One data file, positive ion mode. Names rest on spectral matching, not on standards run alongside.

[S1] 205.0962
118.064:100[C8H8N+ (*c1c[nH]c2ccccc12)] 146.059:81[C9H8NO+ loss of C2H5NO] 143.072:37 115.053:33[C9H7+ loss of C2H6N2O2] 144.079:33[C10H10N+ loss of CH3NO2] 117.056:23 130.064:23[C9H8N+ indolylmethyl (quinolinium)] 132.079:21[C9H10N+ (*Cc1c[nH]c2ccccc12)] 142.064:18[C10H8N+ loss of CH5NO2] 188.071:12[C11H10NO2+ loss of NH3] 170.060:10[C11H8NO+ loss of H2O + NH3] 119.067:9 159.092:9[C10H11N2+ tryptophan immonium] 147.062:7 116.057:6 105.068:6 103.053:4 155.059:4
-> [M+H]+ of Tryptophan (C11H12N2O2); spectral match. NC(Cc1c[nH]c2ccccc12)C(=O)O. Observed at 1.6 min.

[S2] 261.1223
107.047:100[C7H7O+ hydroxybenzyl] 136.075:66[C8H10NO+ tyrosine immonium] 98.058:27[C5H8NO+] 155.080:24[C7H11N2O2+ (*C1NC(=O)C2CCCN2C1=O)] 154.072:24 113.069:12[C5H9N2O+] 119.048:11[C8H7O+] 108.051:10 261.123:9[precursor] 137.077:6 96.042:6[C5H6NO+] 233.128:6[C13H17N2O2+ loss of CO] 147.042:5[C9H7O2+] 105.068:4 188.107:3[C12H14NO+ loss of C2H3NO2] 120.080:3 153.065:3[C7H9N2O2+ (*C1NC(=O)C2CCCN2C1=O)] 110.069:2
-> Putatively cyclo(tyrosyl-prolyl) (C14H16N2O3, [M+H]+): O=C1NC(Cc2ccc(O)cc2)C(=O)N2CCCC12. Observed at 1.7 min.

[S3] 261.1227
107.047:100[C7H7O+ hydroxybenzyl] 136.074:58[C8H10NO+ tyrosine immonium] 154.073:21 98.058:21[C5H8NO+] 155.080:18[C7H11N2O2+ (*C1NC(=O)C2CCCN2C1=O)] 261.124:14[precursor] 113.070:12[C5H9N2O+] 119.048:10[C8H7O+] 108.050:8 188.106:5[C12H14NO+ loss of C2H3NO2] 137.076:5 147.043:4[C9H7O2+] 96.043:3 153.065:3[C7H9N2O2+ (*C1NC(=O)C2CCCN2C1=O)] 233.129:2[C13H17N2O2+ loss of CO] 110.069:2
-> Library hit: cyclo(tyrosyl-prolyl); C14H16N2O3; [M+H]+; c1cc(CC2NC(=O)C3CCCN3C2=O)ccc1O. Observed at 1.8 min.

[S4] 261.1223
107.047:100[C7H7O+ hydroxybenzyl] 136.074:65[C8H10NO+ tyrosine immonium] 98.058:23[C5H8NO+] 154.073:22 155.080:18[C7H11N2O2+ (*C1NC(=O)C2CCCN2C1=O)] 113.069:14[C5H9N2O+] 261.123:12[precursor] 119.047:10[C8H7O+] 108.051:8 137.076:7 147.042:5[C9H7O2+] 96.043:4 153.064:4[C7H9N2O2+ (*C1NC(=O)C2CCCN2C1=O)] 233.129:4[C13H17N2O2+ loss of CO] 114.053:2[C5H8NO2+] 120.078:2
-> Neutral formula C14H16N2O3 ([M+H]+); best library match cyclo(tyrosyl-prolyl), SMILES O=C1NC(Cc2ccc(O)cc2)C(=O)N2CCCC12. Observed at 1.8 min.

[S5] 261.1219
107.047:100[C7H7O+ hydroxybenzyl] 136.075:65[C8H10NO+ tyrosine immonium] 98.058:21[C5H8NO+] 154.073:21 155.080:17[C7H11N2O2+ (*C1NC(=O)C2CCCN2C1=O)] 261.123:13[precursor] 113.069:12[C5H9N2O+] 119.048:10[C8H7O+] 108.051:8 137.077:5 147.042:4[C9H7O2+] 233.127:3[C13H17N2O2+ loss of CO] 188.106:3[C12H14NO+ loss of C2H3NO2] 96.042:3[C5H6NO+] 153.065:3[C7H9N2O2+ (*C1NC(=O)C2CCCN2C1=O)] 156.083:2 112.025:2
-> Neutral formula C14H16N2O3 ([M+H]+); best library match cyclo(tyrosyl-prolyl), SMILES O=C1NC(Cc2ccc(O)cc2)C(=O)N2CCCC12. A positional isomer or stereoisomer could give the same spectrum. Observed at 1.8 min.

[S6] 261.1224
107.047:100[C7H7O+ hydroxybenzyl] 136.074:64[C8H10NO+ tyrosine immonium] 155.080:27[C7H11N2O2+ (*C1NC(=O)C2CCCN2C1=O)] 154.072:21 98.059:21[C5H8NO+] 113.070:12[C5H9N2O+] 261.124:10[precursor] 108.051:9 119.047:8[C8H7O+] 137.076:6 188.107:4[C12H14NO+ loss of C2H3NO2] 96.043:4 147.043:4[C9H7O2+] 153.065:4[C7H9N2O2+ (*C1NC(=O)C2CCCN2C1=O)] 233.127:3[C13H17N2O2+ loss of CO]
-> [M+H]+, C14H16N2O3, C12CCCN1C(=O)C(Cc1ccc(O)cc1)NC2=O, cyclo(tyrosyl-prolyl) [level 2] Stereochemistry is not determined. Observed at 1.9 min.

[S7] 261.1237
107.047:100[C7H7O+ hydroxybenzyl] 136.074:67[C8H10NO+ tyrosine immonium] 98.058:23[C5H8NO+] 155.080:22[C7H11N2O2+ (*C1NC(=O)C2CCCN2C1=O)] 154.073:19 261.123:13[precursor] 113.070:13[C5H9N2O+] 119.048:11[C8H7O+] 137.077:6 108.051:6 147.044:6[C9H7O2+] 188.106:5[C12H14NO+ loss of C2H3NO2] 120.080:4 153.065:4[C7H9N2O2+ (*C1NC(=O)C2CCCN2C1=O)] 96.043:4 233.127:3[C13H17N2O2+ loss of CO] 156.084:3
-> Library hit: cyclo(tyrosyl-prolyl); C14H16N2O3; [M+H]+; O=C1NC(Cc2ccc(O)cc2)C(=O)N2CCCC12. Observed at 2.2 min.

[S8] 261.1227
107.047:100[C7H7O+ hydroxybenzyl] 136.075:57[C8H10NO+ tyrosine immonium] 154.073:22 155.080:20[C7H11N2O2+ (*C1NC(=O)C2CCCN2C1=O)] 98.058:18[C5H8NO+] 261.123:12[precursor] 113.070:12[C5H9N2O+] 119.048:9[C8H7O+] 108.051:8 96.042:5 153.065:4[C7H9N2O2+ (*C1NC(=O)C2CCCN2C1=O)] 233.129:4[C13H17N2O2+ loss of CO] 137.076:3 147.042:3[C9H7O2+] 120.080:3 188.107:2[C12H14NO+ loss of C2H3NO2]
-> cyclo(tyrosyl-prolyl), C14H16N2O3, [M+H]+, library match (level 2). SMILES O=C1NC(Cc2ccc(O)cc2)C(=O)N2CCCC12. Observed at 2.2 min.

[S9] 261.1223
107.047:100[C7H7O+ hydroxybenzyl] 136.074:61[C8H10NO+ tyrosine immonium] 154.072:27 98.058:21[C5H8NO+] 155.080:19[C7H11N2O2+ (*C1NC(=O)C2CCCN2C1=O)] 113.069:12[C5H9N2O+] 108.051:10 261.123:9[precursor] 119.048:8[C8H7O+] 153.065:5[C7H9N2O2+ (*C1NC(=O)C2CCCN2C1=O)] 188.107:4[C12H14NO+ loss of C2H3NO2] 137.077:4 147.042:4[C9H7O2+] 233.128:4[C13H17N2O2+ loss of CO] 96.043:3 121.063:2
-> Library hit: cyclo(tyrosyl-prolyl); C14H16N2O3; [M+H]+; c1cc(O)ccc1CC1NC(=O)C2CCCN2C1=O. Observed at 2.2 min.

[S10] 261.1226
107.047:100[C7H7O+ hydroxybenzyl] 136.074:76[C8H10NO+ tyrosine immonium] 154.073:27 98.058:23[C5H8NO+] 155.080:15[C7H11N2O2+ (*C1NC(=O)C2CCCN2C1=O)] 113.069:13[C5H9N2O+] 261.123:11[precursor] 119.048:11[C8H7O+] 137.077:7 108.051:6 233.129:4[C13H17N2O2+ loss of CO] 96.042:3[C5H6NO+] 188.107:3[C12H14NO+ loss of C2H3NO2] 147.042:3[C9H7O2+] 153.066:3[C7H9N2O2+ (*C1NC(=O)C2CCCN2C1=O)]
-> Level 2: cyclo(tyrosyl-prolyl) | C14H16N2O3 | [M+H]+ | O=C1NC(Cc2ccc(O)cc2)C(=O)N2CCCC12. Observed at 2.3 min.

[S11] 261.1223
107.047:100[C7H7O+ hydroxybenzyl] 136.074:88[C8H10NO+ tyrosine immonium] 98.058:32[C5H8NO+] 154.073:25 155.079:24[C7H11N2O2+ (*C1NC(=O)C2CCCN2C1=O)] 119.048:13[C8H7O+] 113.069:12[C5H9N2O+] 261.123:12[precursor] 108.051:8 137.077:8 147.043:6[C9H7O2+] 153.064:5[C7H9N2O2+ (*C1NC(=O)C2CCCN2C1=O)] 96.043:4 233.129:3[C13H17N2O2+ loss of CO] 188.106:3[C12H14NO+ loss of C2H3NO2] 99.061:2
-> Neutral formula C14H16N2O3 ([M+H]+); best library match cyclo(tyrosyl-prolyl), SMILES C1CC2C(=O)NC(Cc3ccc(O)cc3)C(=O)N2C1. No standard was run, so an isomer is possible. Observed at 2.4 min.

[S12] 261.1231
107.048:100[C7H7O+ hydroxybenzyl] 136.074:84[C8H10NO+ tyrosine immonium] 98.058:32[C5H8NO+] 154.073:28 155.080:22[C7H11N2O2+ (*C1NC(=O)C2CCCN2C1=O)] 113.069:15[C5H9N2O+] 261.124:15[precursor] 119.048:13[C8H7O+] 108.051:8 137.077:6 153.064:5[C7H9N2O2+ (*C1NC(=O)C2CCCN2C1=O)] 233.128:5[C13H17N2O2+ loss of CO] 147.043:5[C9H7O2+] 188.108:3[C12H14NO+ loss of C2H3NO2] 96.043:3 121.063:3 156.081:2
-> C14H16N2O3, seen as [M+H]+. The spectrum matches cyclo(tyrosyl-prolyl), O=C1NC(Cc2ccc(O)cc2)C(=O)N2CCCC12 (MSI level 2). Observed at 2.4 min.

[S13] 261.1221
107.047:100[C7H7O+ hydroxybenzyl] 136.074:73[C8H10NO+ tyrosine immonium] 98.058:26[C5H8NO+] 154.073:24 155.080:20[C7H11N2O2+ (*C1NC(=O)C2CCCN2C1=O)] 113.069:13[C5H9N2O+] 261.123:12[precursor] 119.047:12[C8H7O+] 137.076:7 108.051:7 147.043:5[C9H7O2+] 96.042:4 233.128:4[C13H17N2O2+ loss of CO] 188.107:4[C12H14NO+ loss of C2H3NO2] 153.065:2[C7H9N2O2+ (*C1NC(=O)C2CCCN2C1=O)]
-> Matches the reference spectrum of cyclo(tyrosyl-prolyl). Formula C14H16N2O3, ion [M+H]+, structure O=C1NC(Cc2ccc(O)cc2)C(=O)N2CCCC12. Observed at 2.4 min.

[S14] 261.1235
107.048:100[C7H7O+ hydroxybenzyl] 136.074:69[C8H10NO+ tyrosine immonium] 98.058:26[C5H8NO+] 154.072:26 155.080:19[C7H11N2O2+ (*C1NC(=O)C2CCCN2C1=O)] 113.069:12[C5H9N2O+] 261.123:12[precursor] 119.048:9[C8H7O+] 137.077:6 108.051:6 188.107:4[C12H14NO+ loss of C2H3NO2] 96.043:4 147.044:3[C9H7O2+] 233.129:3[C13H17N2O2+ loss of CO] 153.065:3[C7H9N2O2+ (*C1NC(=O)C2CCCN2C1=O)]
-> Level 2: cyclo(tyrosyl-prolyl) | C14H16N2O3 | [M+H]+ | O=C1NC(Cc2ccc(O)cc2)C(=O)N2CCCC12. Observed at 2.4 min.

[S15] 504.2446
244.129:100[C10H18N3O4+] 147.075:27[C5H11N2O3+] 129.102:19[C6H13N2O+] 233.127:15[C13H17N2O2+] 110.070:14[C5H8N3+] 245.129:10 120.078:10 313.124:8 407.193:8 136.075:8[C8H10NO+] 314.171:8 130.049:8[C5H8NO3+] 227.099:7 167.079:7 101.069:6 217.119:6 199.106:5[C9H15N2O3+] 169.132:5[C9H17N2O+]
-> C24H34N5O7+; most likely C24H33N5O7 as [M+H]+. No structure assigned. Observed at 3.9 min.
Possible structures for C24H33N5O7 [M+H]+ (probability): NC(=O)CCC(NC(=O)C1CCCN1C(=O)C(Cc1ccc(O)cc1)NC(=O)C1CCCN1)C(=O)O (in silico) 0.21 | not listed 0.79

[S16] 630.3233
244.129:100 630.324:44[precursor] 147.076:14[C5H11N2O3+] 245.132:11 391.197:10 129.101:7[C6H13N2O+] 240.134:7 369.193:6 387.203:6 227.103:4 217.119:4 627.371:4 120.080:3 484.255:3 312.192:2 337.188:2 411.261:2 246.133:2
-> C30H44N7O8+; most likely C30H43N7O8 as [M+H]+. No structure assigned. Observed at 3.9 min.
Possible structures for C30H43N7O8 [M+H]+ (probability): NCCCCC(NC(=O)C1CCC(=O)N1)C(=O)NC(Cc1ccccc1)C(=O)N1CCCC1C(=O)NC(CCC(N)=O)C(=O)O (in silico) 0.23 | not listed 0.77

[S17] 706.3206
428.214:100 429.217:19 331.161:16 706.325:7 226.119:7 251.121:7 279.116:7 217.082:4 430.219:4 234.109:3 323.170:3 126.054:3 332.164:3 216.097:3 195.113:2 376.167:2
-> C32H48N7O9S+; most likely C32H47N7O9S as [M+H]+. No structure assigned. Observed at 3.9 min.
Possible structures for C32H47N7O9S [M+H]+ (probability): CSCCC(N)C(=O)NC(Cc1ccccc1)C(=O)N1CCCC1C(=O)N1CCCC1C(=O)NC(CCC(N)=O)C(=O)NC(CO)C(=O)O (in silico) 0.21 | not listed 0.79

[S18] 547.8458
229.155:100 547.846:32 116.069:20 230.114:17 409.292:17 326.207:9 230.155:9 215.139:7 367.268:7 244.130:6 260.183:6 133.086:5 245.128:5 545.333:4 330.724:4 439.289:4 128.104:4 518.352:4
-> No confident match or formula. Observed at 6.7 min.

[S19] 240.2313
98.095:100[C6H12N+] 222.221:66[C15H28N+ loss of H2O] 240.232:31[precursor] 218.190:18 223.225:10 110.095:9[C7H12N+] 99.098:7 96.079:7[C6H10N+] 106.064:5 219.193:5 97.087:5 105.068:4[C8H9+] 122.095:3 120.079:3 194.190:3 108.079:2 220.205:2 123.102:2
-> Ion formula C15H30NO+; adduct and structure open. Observed at 7.0 min.

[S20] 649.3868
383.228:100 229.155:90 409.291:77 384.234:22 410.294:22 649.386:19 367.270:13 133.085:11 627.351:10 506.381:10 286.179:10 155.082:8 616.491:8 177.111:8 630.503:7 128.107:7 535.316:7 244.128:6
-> Unknown. Observed at 7.6 min.

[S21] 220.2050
220.206:100[precursor] 108.079:61[C7H10N+] 120.079:53[C8H10N+] 121.086:12 106.063:12[C7H8N+] 122.094:8[C8H12N+ loss of C7H14] 96.079:8[C6H10N+] 109.084:5 107.071:4 118.064:4 134.095:3[C9H12N+ loss of C6H14] 105.068:3[C8H9+] 103.053:2 218.191:2 110.094:2 136.108:2 121.064:2 95.070:2
-> Ion formula C15H26N+; adduct and structure open. Observed at 7.7 min.

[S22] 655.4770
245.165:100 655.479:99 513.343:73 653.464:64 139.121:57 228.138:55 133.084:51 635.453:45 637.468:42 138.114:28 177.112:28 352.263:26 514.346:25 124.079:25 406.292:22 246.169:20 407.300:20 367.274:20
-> Unknown. Observed at 8.5 min.

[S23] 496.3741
468.380:100[C26H50N3O4+ loss of CO] 238.216:66[C15H28NO+] 284.222:60[C16H30NO3+] 256.226:55[C15H30NO2+] 231.170:45 253.228:42[C15H29N2O+] 154.158:41[C10H20N+] 266.211:36[C16H28NO2+] 397.307:35 355.296:30 469.383:29 299.234:27[C16H31N2O3+] 153.126:26[C10H17O+] 186.149:25[C10H20NO2+] 185.166:20[C10H21N2O+] 140.143:17[C9H18N+] 281.221:11[C16H29N2O2+] 213.159:11[C11H21N2O2+]
-> [M+H]+ of Xefoampeptide B (C27H49N3O5); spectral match. CCCCCCCC1CC(=O)NC(CC(C)C)C(=O)NC(CC(C)C)C(=O)NC(C(C)C)C(=O)O1 Regioisomers cannot be ruled out by MS2. Observed at 11.0 min.

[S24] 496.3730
468.379:100[C26H50N3O4+ loss of CO] 238.216:81[C15H28NO+] 284.221:69[C16H30NO3+] 266.211:56[C16H28NO2+] 231.170:51[C11H23N2O3+] 256.226:47[C15H30NO2+] 153.126:47[C10H17O+] 253.228:47[C15H29N2O+] 154.158:40[C10H20N+] 355.296:33 185.164:27[C10H21N2O+] 397.305:25[C22H41N2O4+ loss of C5H9NO] 469.382:25 186.149:22[C10H20NO2+] 299.233:17[C16H31N2O3+] 281.224:15[C16H29N2O2+] 140.142:14[C9H18N+] 496.374:14[precursor]
-> [M+H]+, C27H49N3O5, CCCCCCCC1CC(=O)NC(CC(C)C)C(=O)NC(CC(C)C)C(=O)NC(C(C)C)C(=O)O1, Xefoampeptide B [level 2] Regioisomers cannot be ruled out by MS2. Observed at 11.0 min.

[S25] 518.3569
518.356:100[precursor] 419.287:22 420.292:5 306.205:5 405.271:4 154.083:2 373.284:2 421.293:2 469.383:2 307.209:1 406.273:1 238.216:1[C15H28NO+] 285.226:1[C17H30N2Na+] 497.376:1 256.225:1[C15H30NO2+] 398.309:1 359.267:1 374.285:1
-> C27H49N3NaO5+; most likely C27H49N3O5 as [M+Na]+. No structure assigned. Observed at 11.0 min.

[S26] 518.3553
518.356:100[precursor] 419.288:12 405.272:12 306.202:7 420.294:2 140.066:2 469.381:2 406.278:2 359.266:2 285.224:1 470.385:1 267.215:1 153.125:1 232.171:1[C15H22NO+] 373.280:1 498.385:1 239.218:1 387.262:1
-> C27H49N3NaO5+; most likely C27H49N3O5 as [M+Na]+. No structure assigned. Class: Carboxylic acids and derivatives. Observed at 11.0 min.

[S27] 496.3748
468.379:100[C26H50N3O4+ loss of CO] 238.216:95[C15H28NO+] 284.222:79[C16H30NO3+] 256.227:72[C15H30NO2+] 266.211:67[C16H28NO2+] 153.126:56[C10H17O+] 231.170:48[C11H23N2O3+] 253.228:39[C15H29N2O+] 140.142:37[C9H18N+] 469.383:30 369.310:27 383.290:24 397.305:23[C22H41N2O4+ loss of C5H9NO] 281.221:23[C16H29N2O2+] 154.158:23[C10H20N+] 355.296:22 299.232:22[C16H31N2O3+] 185.165:22[C10H21N2O+]
-> C27H49N3O5, seen as [M+H]+. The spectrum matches Xefoampeptide B, CCCCCCCC1CC(=O)NC(CC(C)C)C(=O)NC(CC(C)C)C(=O)NC(C(C)C)C(=O)O1 (MSI level 2). No standard was run, so an isomer is possible. Observed at 11.0 min.

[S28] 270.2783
270.279:100[precursor] 158.154:68[C9H20NO+] 102.089:20[C5H12NO+] 159.156:4 214.219:3 200.201:2 103.094:2 105.067:2 109.098:2 124.015:2 265.728:2 132.079:2 144.080:1 135.970:1 181.157:1 164.914:1
-> C17H36NO+; most likely C17H35NO as [M+H]+. No structure assigned. Observed at 11.2 min.
Possible structures for C17H35NO [M+H]+ (probability): N-octylnonanamide, CCCCCCCCNC(=O)CCCCCCCC 0.14 | N-(2-ethylhexyl)-3,5,5-trimethylhexanamide, CCCCC(CC)CNC(=O)CC(C)CC(C)(C)C 0.09 | 7-methyl-N-octyloctanamide, CCCCCCCCNC(=O)CCCCCC(C)C 0.06 | not listed 0.71

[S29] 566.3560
566.355:100[precursor] 453.272:28 340.188:12 454.274:8 467.285:3 322.176:2 407.270:2 517.382:2 120.078:2 341.193:2 432.300:2 273.206:2[C15H29O4+] 272.200:2 319.206:2[C23H27O+] 154.082:2 452.288:2 291.215:2[C15H31O5+] 318.206:1[C19H28NO3+]
-> C31H49N3NaO5+; most likely C31H49N3O5 as [M+Na]+. No structure assigned. Class: Peptidomimetics. This ion alone may not settle the call. Observed at 11.3 min.

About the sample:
Sample origin: Xenorhabdus
Instrument: impact
Preparation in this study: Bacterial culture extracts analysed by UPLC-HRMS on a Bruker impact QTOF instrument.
Study: Xenorhabdus Photorhabdus GoetheUni
Keywords: Xenorhabdus, Photorhabus
